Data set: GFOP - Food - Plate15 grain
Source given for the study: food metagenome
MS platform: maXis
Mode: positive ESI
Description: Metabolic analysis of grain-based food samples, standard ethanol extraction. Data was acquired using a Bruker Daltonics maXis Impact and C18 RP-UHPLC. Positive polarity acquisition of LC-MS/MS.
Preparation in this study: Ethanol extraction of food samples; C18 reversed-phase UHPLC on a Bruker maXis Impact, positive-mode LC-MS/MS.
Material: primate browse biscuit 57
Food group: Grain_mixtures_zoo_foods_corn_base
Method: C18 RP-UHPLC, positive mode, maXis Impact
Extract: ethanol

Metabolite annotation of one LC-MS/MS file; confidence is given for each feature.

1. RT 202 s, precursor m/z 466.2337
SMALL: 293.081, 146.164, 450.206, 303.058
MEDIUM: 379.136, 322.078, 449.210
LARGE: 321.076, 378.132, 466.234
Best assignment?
C26H32N3O5+; most likely C26H31N3O5 as [M+H]+. No structure assigned.
Annotated peaks: 146.164 = C7H20N3+; 293.081 = C18H13O4+; 321.076 = C19H13O5+; 378.132 = C22H20NO5+ (loss of C4H12N2); 466.234 = precursor
Chance of each structure for C26H31N3O5 [M+H]+: COc1cc2ccc1Oc1cc(ccc1O)C=CC(=O)NCCCCNCCCNC(=O)C=C2, p=0.18; COc1cc2ccc1C=CC(=O)NCCCCNCCCNC(=O)C=Cc1ccc(O)c(c1)O2, p=0.16; something else, p=0.66

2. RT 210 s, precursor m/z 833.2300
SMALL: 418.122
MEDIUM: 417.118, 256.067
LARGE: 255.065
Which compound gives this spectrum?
Composition C42H41O18+; not identified further.
Annotated peaks: 255.065 = C15H11O4+; 417.118 = C21H21O9+
Chance of each structure for C21H20O9 [2M+H]+: Daidzin, O=c1c(-c2ccc(O)cc2)coc2cc(OC3OC(CO)C(O)C(O)C3O)ccc12, p=0.30; O=c1cc(-c2ccccc2)oc2cc(OC3OC(CO)C(O)C(O)C3O)cc(O)c12, p=0.11; Toringin, O=c1cc(-c2ccccc2)oc2cc(O)cc(OC3OC(CO)C(O)C(O)C3O)c12, p=0.03; O=c1cc(-c2ccc(OC3OC(CO)C(O)C(O)C3O)c(O)c2)oc2ccccc12, p=0.03; something else, p=0.53

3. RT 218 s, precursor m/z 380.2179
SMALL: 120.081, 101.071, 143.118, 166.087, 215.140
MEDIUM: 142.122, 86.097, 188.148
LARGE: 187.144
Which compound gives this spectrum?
C19H30N3O5+; most likely C19H29N3O5 as [M+H]+. No structure assigned.
Annotated peaks: 86.097 = C5H12N+; 101.071 = C4H9N2O+; 120.081 = C8H10N+; 142.122 = C8H16NO+; 143.118 = C7H15N2O+; 187.144 = C9H19N2O2+
Chance of each structure for C19H29N3O5 [M+H]+: Thr-Ile-Phe, CCC(C)C(NC(=O)C(N)C(C)O)C(=O)NC(Cc1ccccc1)C(=O)O, p=0.44; Thr-Leu-Phe, CC(C)CC(NC(=O)C(N)C(C)O)C(=O)NC(Cc1ccccc1)C(=O)O, p=0.07; something else, p=0.49

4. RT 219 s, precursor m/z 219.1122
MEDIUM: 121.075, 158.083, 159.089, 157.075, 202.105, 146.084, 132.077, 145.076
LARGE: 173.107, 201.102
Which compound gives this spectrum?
C12H15N2O2+; most likely C12H14N2O2 as [M+H]+. No structure assigned.
Annotated peaks: 121.075 = C7H9N2+ (loss of C5H6O2); 145.076 = C9H9N2+ (loss of C3H6O2); 146.084 = C9H10N2+•; 157.075 = C10H9N2+ (loss of C2H6O2); 158.083 = C10H10N2+•; 173.107 = C11H13N2+ (loss of CH2O2); 201.102 = C12H13N2O+ (loss of H2O)
Chance of each structure for C12H14N2O2 [M+H]+: [5-[(3,6-dimethylpyrazin-2-yl)methyl]furan-2-yl]methanol, Cc1cnc(C)c(Cc2ccc(CO)o2)n1, p=0.06; [5-[(3,5-dimethylpyrazin-2-yl)methyl]furan-2-yl]methanol, Cc1cnc(Cc2ccc(CO)o2)c(C)n1, p=0.05; something else, p=0.89

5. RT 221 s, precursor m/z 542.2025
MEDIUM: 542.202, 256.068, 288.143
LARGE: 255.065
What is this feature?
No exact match. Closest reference: a known compound, COc1ccc(-c2coc3cc(OC4OC(COC(=O)CC5CCNCC5)C(O)C(O)C4O)c(OC)cc3c2=O)cc1 ([M+H]+ 586.2283), shifted by -44.0262 (-C2H4O). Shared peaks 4, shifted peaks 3. So [M+H]+ of C28H31NO10.
Annotated peaks: 255.065 = C15H11O4+; 288.143 = C13H22NO6+; 542.202 = precursor

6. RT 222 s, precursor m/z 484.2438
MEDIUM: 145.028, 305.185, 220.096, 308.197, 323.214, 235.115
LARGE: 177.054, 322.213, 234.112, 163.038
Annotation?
Composition C26H34N3O6+; not identified further.
Annotated peaks: 145.028 = C9H5O2+; 177.054 = C10H9O3+; 220.096 = C12H14NO3+; 234.112 = C13H16NO3+; 305.185 = C17H25N2O3+; 308.197 = C16H26N3O3+; 322.213 = C17H28N3O3+

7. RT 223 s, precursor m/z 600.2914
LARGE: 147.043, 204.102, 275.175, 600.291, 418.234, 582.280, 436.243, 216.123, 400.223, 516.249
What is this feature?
C31H42N3O9+; most likely C31H41N3O9 as [M+H]+. No structure assigned.
Annotated peaks: 147.043 = C9H7O2+; 204.102 = C12H14NO2+; 216.123 = C10H18NO4+; 275.175 = C16H23N2O2+; 400.223 = C22H30N3O4+; 418.234 = C22H32N3O5+; 436.243 = C22H34N3O6+; 516.249 = C30H34N3O5+ (loss of CH8O4); 582.280 = C31H40N3O8+ (loss of H2O); 600.291 = precursor
Chance of each structure for C31H41N3O9 [M+H]+: O=C(C=Cc1ccc(O)cc1)NCCCN(CCCCNCC(=O)C(O)C(O)C(O)CO)C(=O)C=Cc1ccc(O)cc1 (in silico), p=0.14; something else, p=0.86

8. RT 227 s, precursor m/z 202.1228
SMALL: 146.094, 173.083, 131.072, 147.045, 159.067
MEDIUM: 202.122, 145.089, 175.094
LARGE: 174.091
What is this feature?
C13H16NO+; most likely C13H15NO as [M+H]+. No structure assigned. Class: Quinolines and derivatives.
Annotated peaks: 145.089 = C10H11N+•; 174.091 = C11H12NO+ (loss of C2H4); 202.122 = precursor
Chance of each structure for C13H15NO [M+H]+: 6-ethoxy-2,4-dimethylquinoline, CCOc1ccc2nc(C)cc(C)c2c1, p=0.53; something else, p=0.47
